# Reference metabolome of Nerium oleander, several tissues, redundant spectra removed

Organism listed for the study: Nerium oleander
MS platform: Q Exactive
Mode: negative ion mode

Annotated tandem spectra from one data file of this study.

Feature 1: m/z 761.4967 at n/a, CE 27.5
ion 78.9590: 21 O3P-; ion 152.9957: 17 C3H6O5P-; ion 195.1393: 13 C12H19O2-; ion 255.2329: 100 C16H31O2-; ion 277.2163: 5 C18H29O2-; ion 295.2275: 38 C18H31O3-; ion 739.4298: 3; ion 761.4959: 62 C40H74O11P- precursor
C40H74O11P-; most likely C40H75O11P as [M-H]-. No structure assigned. Confidence 1.00.

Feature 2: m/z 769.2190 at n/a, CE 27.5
ion 85.0294: 14 C4H5O2-; ion 93.0343: 10 C6H5O-; ion 109.0293: 9 C6H5O2-; ion 147.0449: 7 C9H7O2-; ion 175.0397: 9 C10H7O3-; ion 191.0559: 100 C7H11O6-; ion 219.0295: 18 C11H7O5-; ion 229.0139: 29; ion 293.0451: 15 C17H9O5-; ion 295.0611: 17 C17H11O5-; ion 321.0402: 42; ion 339.0511: 8 C18H11O7-; ion 737.1923: 13 C33H37O19-; ion 769.2200: 10 C34H41O20- precursor
The ion is C34H41O20-. Confidence 0.91.

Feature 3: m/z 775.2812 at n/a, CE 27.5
ion 122.0372: 12 C7H6O2-•; ion 137.0243: 18 C7H5O3-; ion 149.0243: 27 C8H5O3-; ion 150.0321: 100 C8H6O3-•; ion 151.0035: 9; ion 165.0555: 96 C9H9O3-; ion 166.0269: 35 C8H6O4-•; ion 181.0504: 41 C9H9O4-; ion 191.0559: 8 C7H11O6-; ion 195.0661: 31 C10H11O4-; ion 205.0506: 8 C11H9O4-; ion 417.1558: 38 C22H25O8-; ion 565.2079: 41 C31H33O10-; ion 613.2293: 29 C32H37O12-
C38H47O17-; most likely C38H48O17 as [M-H]-. No structure assigned. Confidence 0.99.

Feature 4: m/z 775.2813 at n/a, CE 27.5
ion 59.0137: 100 C2H3O2-; ion 71.0137: 53 C3H3O2-; ion 89.0242: 57 C3H5O3-; ion 101.0242: 20 C4H5O3-; ion 113.0244: 18 C5H5O3-; ion 119.0348: 20 C4H7O4-; ion 150.0321: 32 C8H6O3-•; ion 165.0190: 37 C8H5O4-; ion 165.0554: 27 C9H9O3-; ion 180.0425: 22 C9H8O4-•; ion 181.0505: 16 C9H9O4-; ion 195.0660: 35 C10H11O4-; ion 387.1454: 14 C21H23O7-; ion 565.2076: 20 C31H33O10-
C38H47O17-; most likely C38H48O17 as [M-H]-. No structure assigned. Confidence 0.91.

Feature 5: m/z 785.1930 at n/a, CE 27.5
ion 85.0295: 6 C4H5O2-; ion 133.0293: 14 C8H5O2-; ion 191.0560: 75 C7H11O6-; ion 284.0325: 11 C15H8O6-•; ion 285.0404: 22 C15H9O6-; ion 297.0403: 31 C16H9O6-; ion 298.0480: 22 C16H10O6-•; ion 299.0560: 18 C16H11O6-; ion 311.0565: 7 C17H11O6-; ion 327.0509: 76 C17H11O7-; ion 337.0934: 14 C16H17O8-; ion 339.0508: 9 C18H11O7-; ion 357.0616: 61 C18H13O8-; ion 447.0933: 100 C21H19O11-
C37H37O19-; most likely C37H38O19 as [M-H]-. No structure assigned. Likely class: Flavonoids. Confidence 0.97.

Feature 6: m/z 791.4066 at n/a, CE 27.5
ion 59.0137: 100 C2H3O2-; ion 71.0137: 10 C3H3O2-; ion 73.0293: 4 C3H5O2-; ion 85.0294: 8 C4H5O2-; ion 101.0242: 10 C4H5O3-; ion 113.0242: 5 C5H5O3-; ion 161.0454: 3; ion 191.0560: 5 C7H11O6-; ion 333.1920: 7 C16H29O7-; ion 375.2021: 12 C18H31O8-
The ion is C38H63O17-. Confidence 0.96.

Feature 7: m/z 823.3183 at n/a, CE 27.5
ion 122.0372: 13 C7H6O2-•; ion 137.0242: 21 C7H5O3-; ion 149.0242: 33 C8H5O3-; ion 150.0321: 100 C8H6O3-•; ion 151.0404: 12 C8H7O3-; ion 165.0192: 16 C8H5O4-; ion 165.0553: 73 C9H9O3-; ion 166.0268: 32 C8H6O4-•; ion 180.0424: 14 C9H8O4-•; ion 181.0504: 40 C9H9O4-; ion 195.0661: 33 C10H11O4-; ion 387.1486: 10; ion 417.1559: 25 C22H25O8-; ion 565.2080: 32 C31H33O10-
C43H51O16-; most likely C43H52O16 as [M-H]-. No structure assigned. Confidence 0.97.

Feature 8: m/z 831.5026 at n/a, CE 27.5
ion 78.9589: 69 O3P-; ion 92.1033: 5; ion 96.9692: 19 H2O4P-; ion 152.9950: 18 C3H6O5P-; ion 223.0017: 7 C6H8O7P-; ion 241.0122: 32 C6H10O8P-; ion 255.2328: 94 C16H31O2-; ion 262.2238: 5; ion 277.2173: 50 C18H29O2-; ion 532.5345: 5; ion 577.0349: 5; ion 715.7812: 5; ion 825.1785: 5; ion 831.5029: 100 C43H76O13P- precursor
Fragments are those of a phosphatidylinositol. Mass fits PI 16:0_18:3, C43H77O13P, as [M-H]-.

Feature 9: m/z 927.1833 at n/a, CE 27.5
ion 107.0138: 4; ion 135.0449: 6 C8H7O2-; ion 151.0035: 22; ion 178.9982: 4; ion 243.0295: 8 C13H7O5-; ion 255.0296: 25; ion 271.0246: 49; ion 285.0407: 4; ion 287.0561: 4 C15H11O6-; ion 300.0273: 100 C15H8O7-•; ion 301.0349: 34 C15H9O7-; ion 463.0880: 88 C21H19O12-
The ion is C42H39O24-. Likely class: Flavonoids. Confidence 1.00.

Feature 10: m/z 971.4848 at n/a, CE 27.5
ion 71.0138: 61 C3H3O2-; ion 73.0293: 21 C3H5O2-; ion 85.0295: 29 C4H5O2-; ion 89.0246: 27 C3H5O3-; ion 101.0244: 50 C4H5O3-; ion 113.0246: 34 C5H5O3-; ion 135.0451: 10 C8H7O2-; ion 161.0457: 18 C6H9O5-; ion 191.0562: 67 C7H11O6-; ion 381.2299: 35; ion 399.2389: 100 C21H35O7-; ion 441.2495: 82 C23H37O8-; ion 451.2866: 24 C29H39O4-; ion 499.3074: 88 C30H43O6-
The ion is C48H75O20-. Confidence 0.93.

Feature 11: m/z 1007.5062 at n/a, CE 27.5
ion 71.0137: 40 C3H3O2-; ion 73.0293: 13 C3H5O2-; ion 83.0137: 8 C4H3O2-; ion 85.0294: 21 C4H5O2-; ion 89.0243: 21 C3H5O3-; ion 101.0242: 40 C4H5O3-; ion 101.0606: 10 C5H9O2-; ion 113.0244: 22 C5H5O3-; ion 119.0349: 9 C4H7O4-; ion 161.0453: 11 C6H9O5-; ion 381.2275: 11 C21H33O6-; ion 399.2386: 100 C21H35O7-; ion 417.2494: 57 C21H37O8-; ion 459.2601: 58 C23H39O9-
The ion is C48H79O22-. Confidence 0.93.
